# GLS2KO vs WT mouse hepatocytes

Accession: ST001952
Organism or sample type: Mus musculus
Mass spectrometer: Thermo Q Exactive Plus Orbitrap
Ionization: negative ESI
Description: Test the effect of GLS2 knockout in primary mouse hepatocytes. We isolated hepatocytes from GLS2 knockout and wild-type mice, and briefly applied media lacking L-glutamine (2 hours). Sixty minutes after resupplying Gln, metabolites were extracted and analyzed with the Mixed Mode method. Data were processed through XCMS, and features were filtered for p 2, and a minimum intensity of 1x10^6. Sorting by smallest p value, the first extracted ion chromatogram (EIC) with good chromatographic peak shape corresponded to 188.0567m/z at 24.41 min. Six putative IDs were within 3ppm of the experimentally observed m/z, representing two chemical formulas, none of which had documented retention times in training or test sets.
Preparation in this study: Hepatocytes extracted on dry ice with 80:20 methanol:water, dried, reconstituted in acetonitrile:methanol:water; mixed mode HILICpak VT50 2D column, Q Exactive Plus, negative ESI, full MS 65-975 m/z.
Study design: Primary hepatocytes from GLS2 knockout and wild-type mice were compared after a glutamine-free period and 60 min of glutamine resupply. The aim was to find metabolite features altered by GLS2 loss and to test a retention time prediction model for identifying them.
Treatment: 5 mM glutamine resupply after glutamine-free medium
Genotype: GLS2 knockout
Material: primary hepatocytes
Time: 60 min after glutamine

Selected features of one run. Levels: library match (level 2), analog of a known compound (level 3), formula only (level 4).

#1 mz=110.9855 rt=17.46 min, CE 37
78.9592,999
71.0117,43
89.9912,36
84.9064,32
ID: CH4O4P-; most likely CH5O4P as [M-H]-. No structure assigned. Confidence 0.93.
Structure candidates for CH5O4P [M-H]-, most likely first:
- Methyl dihydrogen phosphate, COP(=O)(O)O: 0.48
- (Hydroxymethyl)phosphonic acid, O=P(O)(O)CO: 0.19
- not listed: 0.33

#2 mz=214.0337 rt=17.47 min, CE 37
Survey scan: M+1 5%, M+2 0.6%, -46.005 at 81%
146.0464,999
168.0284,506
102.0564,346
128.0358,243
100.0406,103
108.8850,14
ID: Composition C6H9NNaO6-; not identified further. Another ion of the same compound would help confirm this. Confidence 0.98.

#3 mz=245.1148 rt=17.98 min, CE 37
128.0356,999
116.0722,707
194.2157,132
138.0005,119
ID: Composition C10H17N2O5-; not identified further. Class: Carboxylic acids and derivatives. Confidence 0.97.

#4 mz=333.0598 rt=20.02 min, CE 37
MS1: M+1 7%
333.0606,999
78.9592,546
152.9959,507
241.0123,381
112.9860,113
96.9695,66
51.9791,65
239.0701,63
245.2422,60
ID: C9H18O11P-; most likely C9H19O11P as [M-H]-. No structure assigned. Confidence 0.97.
Structure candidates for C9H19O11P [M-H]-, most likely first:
- Glycerylphosphoinositol, O=P(O)(OCC(O)CO)OC1C(O)C(O)C(O)C(O)C1O: 0.38
- O=P(O)(OCC(O)CO)OC1OC(CO)C(O)C(O)C1O: 0.05
- O=P(O)(OC(CO)CO)OC1C(O)C(O)C(O)C(O)C1O (in silico): 0.03
- not listed: 0.54

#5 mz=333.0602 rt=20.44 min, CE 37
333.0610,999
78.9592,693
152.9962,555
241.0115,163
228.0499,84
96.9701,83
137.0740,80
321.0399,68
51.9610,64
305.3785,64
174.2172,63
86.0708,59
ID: C9H18O11P-; most likely C9H19O11P as [M-H]-. No structure assigned. Confidence 0.97.
Structure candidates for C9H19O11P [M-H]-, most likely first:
- Glycerylphosphoinositol, O=P(O)(OCC(O)CO)OC1C(O)C(O)C(O)C(O)C1O: 0.38
- O=P(O)(OCC(O)CO)OC1OC(CO)C(O)C(O)C1O: 0.05
- O=P(O)(OC(CO)CO)OC1C(O)C(O)C(O)C(O)C1O (in silico): 0.03
- not listed: 0.54

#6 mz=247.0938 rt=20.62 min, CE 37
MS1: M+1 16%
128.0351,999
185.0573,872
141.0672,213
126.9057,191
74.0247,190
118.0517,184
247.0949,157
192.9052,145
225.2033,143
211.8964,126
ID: C9H15N2O6-; most likely C9H16N2O6 as [M-H]-. No structure assigned. Class: Carboxylic acids and derivatives. Confidence 0.98.
Structure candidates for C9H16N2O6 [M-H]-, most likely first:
- gamma-glutamylthreonine, CC(O)C(NC(=O)CCC(N)C(=O)O)C(=O)O: 0.50
- not listed: 0.50

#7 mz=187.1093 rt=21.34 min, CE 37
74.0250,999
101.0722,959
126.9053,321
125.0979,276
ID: C8H15N2O3-; most likely C8H16N2O3 as [M-H]-. No structure assigned. Class: Carboxylic acids and derivatives. Confidence 0.93.

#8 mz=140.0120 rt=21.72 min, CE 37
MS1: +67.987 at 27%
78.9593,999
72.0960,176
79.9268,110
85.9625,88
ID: C2H7NO4P-; most likely C2H8NO4P as [M-H]-. No structure assigned. Class: Organic phosphoric acids and derivatives. Confidence 0.97.
Structure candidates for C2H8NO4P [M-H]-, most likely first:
- Ethanolamine phosphate, NCCOP(=O)(O)O: 0.43
- [methoxy(methyl)amino]phosphonic acid, CON(C)P(=O)(O)O: 0.05
- aminomethoxymethylphosphonic acid, NCOCP(=O)(O)O: 0.03
- not listed: 0.49

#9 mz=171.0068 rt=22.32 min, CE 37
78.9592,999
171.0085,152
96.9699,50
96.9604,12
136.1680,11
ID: C3H8O6P-; most likely C3H9O6P as [M-H]-. No structure assigned. Confidence 0.96.
Structure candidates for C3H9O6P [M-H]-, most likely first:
- Glycerol 3-phosphate, O=P(O)(O)OCC(O)CO: 0.27
- Glycerol 2-phosphate, O=P(O)(O)OC(CO)CO: 0.23
- not listed: 0.50

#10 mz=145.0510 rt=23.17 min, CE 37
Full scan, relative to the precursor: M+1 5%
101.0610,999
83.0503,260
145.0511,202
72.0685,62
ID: Composition C6H9O4-; not identified further. Class: Fatty Acyls. Confidence 1.00.

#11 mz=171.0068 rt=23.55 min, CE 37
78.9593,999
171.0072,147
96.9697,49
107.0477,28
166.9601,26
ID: C3H8O6P-; most likely C3H9O6P as [M-H]-. No structure assigned. Confidence 0.99.
Structure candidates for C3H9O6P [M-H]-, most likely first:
- Glycerol 2-phosphate, O=P(O)(O)OC(CO)CO: 0.30
- Glycerol 3-phosphate, O=P(O)(O)OCC(O)CO: 0.11
- 1,1-dihydroxypropan-2-yl dihydrogen phosphate, CC(OP(=O)(O)O)C(O)O: 0.06
- not listed: 0.53

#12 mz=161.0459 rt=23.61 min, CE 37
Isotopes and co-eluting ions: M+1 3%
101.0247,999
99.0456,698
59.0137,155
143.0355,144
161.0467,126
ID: Composition C6H9O5-; not identified further. Confidence 1.00.

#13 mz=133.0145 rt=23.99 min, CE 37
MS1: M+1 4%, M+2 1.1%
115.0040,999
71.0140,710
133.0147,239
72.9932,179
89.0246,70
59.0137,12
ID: Composition C4H5O5-; not identified further. Class: Hydroxy acids and derivatives. Confidence 1.00.

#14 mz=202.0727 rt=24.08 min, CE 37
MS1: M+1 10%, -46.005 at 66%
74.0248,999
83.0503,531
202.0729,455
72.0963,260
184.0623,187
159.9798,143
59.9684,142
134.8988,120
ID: Composition C8H12NO5-; not identified further. Class: Carboxylic acids and derivatives. Confidence 1.00.

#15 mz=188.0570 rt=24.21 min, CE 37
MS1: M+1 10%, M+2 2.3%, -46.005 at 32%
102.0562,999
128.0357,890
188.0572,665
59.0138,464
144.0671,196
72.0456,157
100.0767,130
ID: [M-H]- of N-acetyl-dl-glutamic acid (C7H11NO5); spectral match. CC(=O)NC(CCC(=O)O)C(=O)O. (Organic acids and derivatives / Carboxylic acids and derivatives)

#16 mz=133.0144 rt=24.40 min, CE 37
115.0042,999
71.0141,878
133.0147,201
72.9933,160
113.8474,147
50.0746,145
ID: Composition C4H5O5-; not identified further. Confidence 1.00.

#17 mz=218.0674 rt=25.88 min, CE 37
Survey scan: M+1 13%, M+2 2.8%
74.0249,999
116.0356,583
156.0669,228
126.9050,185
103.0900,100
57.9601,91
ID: C8H12NO6-; most likely C8H13NO6 as [M-H]-. No structure assigned. Class: Carboxylic acids and derivatives. Confidence 0.98.
Structure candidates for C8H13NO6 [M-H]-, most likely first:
- CC(O)(CC(=O)O)CC(=O)NCC(=O)O: 0.13
- not listed: 0.87

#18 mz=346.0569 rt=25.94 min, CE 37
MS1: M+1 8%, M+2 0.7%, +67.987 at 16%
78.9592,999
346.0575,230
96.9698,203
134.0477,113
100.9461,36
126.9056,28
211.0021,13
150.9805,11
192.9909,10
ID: [M-H]- of adenosine 5'-monophosphate (C10H14N5O7P); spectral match. Nc1ncnc2c1ncn2C1OC(COP(=O)(O)O)C(O)C1O Alternative with the same formula: 3'-AMP (Nc1ncnc2c1ncn2C1OC(CO)C(OP(=O)(O)O)C1O). Compound class: Purine nucleotides.

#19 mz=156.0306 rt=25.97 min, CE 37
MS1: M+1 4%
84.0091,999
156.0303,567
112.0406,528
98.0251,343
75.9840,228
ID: C6H6NO4-; most likely C6H7NO4 as [M-H]-. No structure assigned. Confidence 0.98.
Structure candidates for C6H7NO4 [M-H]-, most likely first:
- 2-(2,5-dioxopyrrolidin-1-yl)acetic acid, O=C(O)CN1C(=O)CCC1=O: 0.48
- 3-(5-oxo-2H-1,2-oxazol-3-yl)propanoic acid, O=C(O)CCc1cc(=O)o[nH]1: 0.14
- 2-(2- Carboxyethyl)-3-isoxazolin-5-one, O=C(O)CCn1ccc(=O)o1: 0.05
- not listed: 0.33

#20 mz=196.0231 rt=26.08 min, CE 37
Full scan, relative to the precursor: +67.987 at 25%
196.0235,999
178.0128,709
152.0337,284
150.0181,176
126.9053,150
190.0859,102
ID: Composition C6H7NNaO5-; not identified further. Class: Carboxylic acids and derivatives. Another ion of the same compound would help confirm this. Confidence 0.98.

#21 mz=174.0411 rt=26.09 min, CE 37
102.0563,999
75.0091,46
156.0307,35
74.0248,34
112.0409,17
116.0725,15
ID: Composition C6H8NO5-; not identified further. Class: Carboxylic acids and derivatives. Confidence 1.00.

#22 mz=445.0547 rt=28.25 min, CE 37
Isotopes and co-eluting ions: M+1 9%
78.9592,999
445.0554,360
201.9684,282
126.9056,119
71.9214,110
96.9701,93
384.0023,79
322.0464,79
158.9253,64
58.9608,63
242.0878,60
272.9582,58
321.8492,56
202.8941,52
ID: [M-H]- of C11H20N4O11P2. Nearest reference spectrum Cdp-ethanolamine, NCCOP(=O)(O)OP(=O)(O)OCC1OC(n2ccc(N)nc2=O)C(O)C1O; the fit is partial, so an isomer is as likely. (Nucleosides, nucleotides, and analogues / Pyrimidine nucleotides)

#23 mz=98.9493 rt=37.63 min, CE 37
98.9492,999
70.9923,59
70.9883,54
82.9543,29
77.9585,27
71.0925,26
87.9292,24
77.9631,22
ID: Unassigned.

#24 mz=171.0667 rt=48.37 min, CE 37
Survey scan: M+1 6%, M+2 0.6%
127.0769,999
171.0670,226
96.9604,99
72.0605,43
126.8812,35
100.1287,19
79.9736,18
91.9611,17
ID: C8H11O4-; most likely C8H12O4 as [M-H]-. No structure assigned. Confidence 0.91.
Structure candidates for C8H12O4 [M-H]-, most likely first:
- 1,4-Cyclohexanedicarboxylic acid, O=C(O)C1CCC(C(=O)O)CC1: 0.10
- 2-propan-2-ylpent-2-enedioic acid, CC(C)C(=CCC(=O)O)C(=O)O: 0.03
- 1-methylcyclopentane-1,2-dicarboxylic acid, CC1(C(=O)O)CCCC1C(=O)O: 0.03
- not listed: 0.84

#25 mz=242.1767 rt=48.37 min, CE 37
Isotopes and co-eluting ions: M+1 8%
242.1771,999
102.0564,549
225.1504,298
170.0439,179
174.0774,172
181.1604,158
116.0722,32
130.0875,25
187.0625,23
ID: C13H24NO3-; most likely C13H25NO3 as [M-H]-. No structure assigned. Confidence 0.96.
Structure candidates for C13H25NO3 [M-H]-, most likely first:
- 2-amino-4-oxotridecanoic acid, CCCCCCCCCC(=O)CC(N)C(=O)O: 0.09
- C9:0 GABA, CCCCCCCCC(=O)NCCCC(=O)O (in silico): 0.05
- not listed: 0.86
